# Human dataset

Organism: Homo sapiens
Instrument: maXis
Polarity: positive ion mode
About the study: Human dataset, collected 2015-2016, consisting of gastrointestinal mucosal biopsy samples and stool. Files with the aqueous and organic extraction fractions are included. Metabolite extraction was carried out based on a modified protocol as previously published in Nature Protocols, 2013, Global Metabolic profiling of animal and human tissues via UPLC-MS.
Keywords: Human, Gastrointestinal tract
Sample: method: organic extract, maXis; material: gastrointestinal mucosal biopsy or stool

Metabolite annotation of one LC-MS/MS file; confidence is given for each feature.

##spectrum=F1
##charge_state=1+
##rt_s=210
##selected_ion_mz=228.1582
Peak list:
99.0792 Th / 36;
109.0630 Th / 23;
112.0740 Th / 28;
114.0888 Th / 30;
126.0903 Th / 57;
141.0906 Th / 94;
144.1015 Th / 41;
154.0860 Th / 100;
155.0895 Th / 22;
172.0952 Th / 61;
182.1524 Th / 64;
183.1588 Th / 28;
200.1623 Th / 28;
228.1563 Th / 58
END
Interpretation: Ion C12H22NO3+, likely [M+H]+ of C12H21NO3; structure open.
Peak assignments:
- m/z 99.0792 C6H11O+
- m/z 112.0740 C6H10NO+
- m/z 126.0903 C7H12NO+
- m/z 141.0906 C8H13O2+ loss of C4H9NO
- m/z 144.1015 C7H14NO2+ loss of C5H8O
- m/z 154.0860 C8H12NO2+ loss of C4H10O
- m/z 172.0952 C8H14NO3+ loss of C4H8
- m/z 182.1524 C11H20NO+ loss of CH2O2
- m/z 200.1623 C11H22NO2+ loss of CO
- m/z 228.1563 C12H22NO3+ (precursor)

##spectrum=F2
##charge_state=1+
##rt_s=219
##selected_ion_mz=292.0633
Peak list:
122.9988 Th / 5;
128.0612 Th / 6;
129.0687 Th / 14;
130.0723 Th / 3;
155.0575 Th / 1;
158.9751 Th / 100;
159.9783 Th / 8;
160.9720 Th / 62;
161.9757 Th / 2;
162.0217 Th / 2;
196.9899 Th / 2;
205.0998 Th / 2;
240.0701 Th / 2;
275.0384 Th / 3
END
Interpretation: Ion formula C16H16Cl2N+; adduct and structure open. Likely class: Tetralins.
Peak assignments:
- m/z 122.9988 C7H4Cl+
- m/z 129.0687 C10H9+
- m/z 158.9751 C7H5Cl2+

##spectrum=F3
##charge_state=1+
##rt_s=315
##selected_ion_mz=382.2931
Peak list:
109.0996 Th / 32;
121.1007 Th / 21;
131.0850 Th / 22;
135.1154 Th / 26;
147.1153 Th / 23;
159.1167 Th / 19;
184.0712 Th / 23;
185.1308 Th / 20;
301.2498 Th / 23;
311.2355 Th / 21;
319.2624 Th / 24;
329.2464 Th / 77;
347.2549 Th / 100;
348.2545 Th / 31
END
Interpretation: Ion formula C22H40NO4+; adduct and structure open.
Peak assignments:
- m/z 109.0996 C8H13+
- m/z 121.1007 C9H13+
- m/z 131.0850 C10H11+
- m/z 135.1154 C10H15+
- m/z 147.1153 C11H15+
- m/z 159.1167 C12H15+
- m/z 185.1308 C14H17+
- m/z 301.2498 C21H33O+ loss of CH7NO3
- m/z 311.2355 C22H31O+ loss of H9NO3
- m/z 319.2624 C21H35O2+ loss of CH5NO2
- m/z 329.2464 C22H33O2+ loss of 2 H2O + NH3
- m/z 347.2549 C22H35O3+ loss of H2O + NH3

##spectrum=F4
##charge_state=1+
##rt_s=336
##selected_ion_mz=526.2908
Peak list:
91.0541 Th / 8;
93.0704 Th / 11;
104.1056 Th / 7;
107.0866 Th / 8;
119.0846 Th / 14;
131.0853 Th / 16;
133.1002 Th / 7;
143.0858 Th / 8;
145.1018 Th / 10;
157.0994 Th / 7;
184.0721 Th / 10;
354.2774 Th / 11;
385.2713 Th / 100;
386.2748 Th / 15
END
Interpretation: Ion formula C27H45NO7P+; adduct and structure open. Likely class: Glycerophospholipids.
Peak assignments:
- m/z 91.0541 C7H7+
- m/z 93.0704 C7H9+
- m/z 104.1056 C5H14NO+
- m/z 119.0846 C9H11+
- m/z 131.0853 C10H11+
- m/z 133.1002 C10H13+
- m/z 143.0858 C11H11+
- m/z 157.0994 C12H13+
- m/z 354.2774 C24H36NO+
- m/z 385.2713 C25H37O3+

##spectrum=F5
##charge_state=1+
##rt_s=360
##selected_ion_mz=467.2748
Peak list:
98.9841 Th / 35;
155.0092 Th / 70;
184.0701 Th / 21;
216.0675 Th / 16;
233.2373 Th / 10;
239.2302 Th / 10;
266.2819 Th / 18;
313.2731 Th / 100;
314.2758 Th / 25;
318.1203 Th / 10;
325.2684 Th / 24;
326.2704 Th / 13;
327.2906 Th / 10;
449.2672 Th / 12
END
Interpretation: Ion formula C22H44O8P+; adduct and structure open. Likely class: Glycerophospholipids.
Peak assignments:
- m/z 98.9841 H4O4P+
- m/z 155.0092 C3H8O5P+
- m/z 313.2731 C19H37O3+

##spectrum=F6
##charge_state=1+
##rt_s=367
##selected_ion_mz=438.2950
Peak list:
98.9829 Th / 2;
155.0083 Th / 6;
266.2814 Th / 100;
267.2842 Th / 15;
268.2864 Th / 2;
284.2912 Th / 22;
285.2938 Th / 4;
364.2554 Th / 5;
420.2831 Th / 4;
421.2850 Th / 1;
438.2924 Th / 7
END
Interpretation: Ion formula C21H45NO6P+; adduct and structure open. Likely class: Glycerophospholipids.
Peak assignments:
- m/z 266.2814 C18H36N+
- m/z 284.2912 C18H38NO+
- m/z 438.2924 C21H45NO6P+ (precursor)

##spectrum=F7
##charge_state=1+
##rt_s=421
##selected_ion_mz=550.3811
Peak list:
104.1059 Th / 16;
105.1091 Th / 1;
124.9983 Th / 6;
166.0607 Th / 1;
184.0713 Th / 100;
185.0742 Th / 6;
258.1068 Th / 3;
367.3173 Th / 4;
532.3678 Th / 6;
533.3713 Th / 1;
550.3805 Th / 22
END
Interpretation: [M+H]+ of LPC 20:1, C28H56NO7P.
Peak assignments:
- m/z 104.1059 C5H14NO+
- m/z 124.9983 C2H6O4P+
- m/z 550.3805 C28H57NO7P+ (precursor)

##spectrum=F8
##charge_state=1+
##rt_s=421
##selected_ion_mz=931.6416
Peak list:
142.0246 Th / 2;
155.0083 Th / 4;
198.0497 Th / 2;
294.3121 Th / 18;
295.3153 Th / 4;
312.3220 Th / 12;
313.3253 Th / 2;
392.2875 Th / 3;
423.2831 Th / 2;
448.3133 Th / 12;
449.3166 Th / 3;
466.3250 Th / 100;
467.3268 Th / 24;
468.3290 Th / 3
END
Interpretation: Ion formula C46H97N2O12P2+; adduct and structure open.
Peak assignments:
- m/z 294.3121 C20H40N+
- m/z 466.3250 C23H49NO6P+

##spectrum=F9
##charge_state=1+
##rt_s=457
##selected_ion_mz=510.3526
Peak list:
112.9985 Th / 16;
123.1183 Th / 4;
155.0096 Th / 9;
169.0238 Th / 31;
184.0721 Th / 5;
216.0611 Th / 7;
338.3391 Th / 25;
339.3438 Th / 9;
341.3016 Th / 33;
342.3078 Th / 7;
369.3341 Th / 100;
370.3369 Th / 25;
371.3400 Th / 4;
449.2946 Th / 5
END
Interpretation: Ion formula C25H53NO7P+; adduct and structure open. Likely class: Glycerophospholipids.
Peak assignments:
- m/z 112.9985 CH6O4P+
- m/z 155.0096 C3H8O5P+
- m/z 216.0611 C5H15NO6P+
- m/z 338.3391 C22H44NO+
- m/z 341.3016 C21H41O3+
- m/z 369.3341 C23H45O3+

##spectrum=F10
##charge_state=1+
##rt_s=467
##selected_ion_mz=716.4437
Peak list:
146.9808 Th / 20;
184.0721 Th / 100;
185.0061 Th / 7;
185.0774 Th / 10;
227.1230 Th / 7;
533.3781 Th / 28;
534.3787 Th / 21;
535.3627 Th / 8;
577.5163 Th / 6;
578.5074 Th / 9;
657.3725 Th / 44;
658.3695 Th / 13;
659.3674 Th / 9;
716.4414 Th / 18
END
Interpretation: Ion formula C35H68NNaO10P+; adduct and structure open. Another ion of the same compound would help confirm this.
Peak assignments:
- m/z 146.9808 C2H5NaO4P+
- m/z 185.0061 C7H5O6+
- m/z 227.1230 C10H20NaO4+
- m/z 657.3725 C32H59NaO10P+ loss of C3H9N
- m/z 658.3695 C31H58NNaO10P+ loss of C4H10
- m/z 716.4414 C35H68NNaO10P+ (precursor)

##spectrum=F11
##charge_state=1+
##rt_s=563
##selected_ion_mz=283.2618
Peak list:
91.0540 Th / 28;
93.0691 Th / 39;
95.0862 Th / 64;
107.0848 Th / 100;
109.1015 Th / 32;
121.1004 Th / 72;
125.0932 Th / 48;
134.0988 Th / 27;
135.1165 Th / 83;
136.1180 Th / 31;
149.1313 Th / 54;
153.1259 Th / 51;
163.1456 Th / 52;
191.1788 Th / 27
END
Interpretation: Ion formula C18H35O2+; adduct and structure open.
Peak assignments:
- m/z 91.0540 C7H7+
- m/z 93.0691 C7H9+
- m/z 107.0848 C8H11+
- m/z 109.1015 C8H13+
- m/z 121.1004 C9H13+
- m/z 135.1165 C10H15+
- m/z 149.1313 C11H17+
- m/z 153.1259 C10H17O+

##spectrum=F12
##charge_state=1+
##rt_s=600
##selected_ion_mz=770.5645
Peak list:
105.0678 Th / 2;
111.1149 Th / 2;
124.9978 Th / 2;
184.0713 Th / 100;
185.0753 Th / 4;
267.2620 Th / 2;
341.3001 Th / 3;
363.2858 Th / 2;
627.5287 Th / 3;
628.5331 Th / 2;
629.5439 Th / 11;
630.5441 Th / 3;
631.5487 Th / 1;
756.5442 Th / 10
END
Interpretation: Ion formula C43H81NO8P+; adduct and structure open. Likely class: Glycerophospholipids.
Peak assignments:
- m/z 629.5439 C41H73O4+
- m/z 756.5442 C42H79NO8P+ loss of CH2

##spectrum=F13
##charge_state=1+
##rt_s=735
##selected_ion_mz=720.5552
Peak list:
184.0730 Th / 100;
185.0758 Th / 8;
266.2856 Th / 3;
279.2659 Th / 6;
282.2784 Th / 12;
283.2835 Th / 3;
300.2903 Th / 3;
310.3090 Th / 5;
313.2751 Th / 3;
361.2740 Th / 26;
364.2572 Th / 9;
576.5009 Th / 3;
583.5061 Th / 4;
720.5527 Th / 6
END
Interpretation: Level 3: PC 31:0 | C39H78NO8P | [M+H]+. Only the total of carbons and double bonds is known.
Peak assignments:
- m/z 279.2659 C19H35O+
- m/z 282.2784 C18H36NO+
- m/z 310.3090 C20H40NO+
- m/z 364.2572 C18H39NO4P+
- m/z 720.5527 C39H79NO8P+ (precursor)
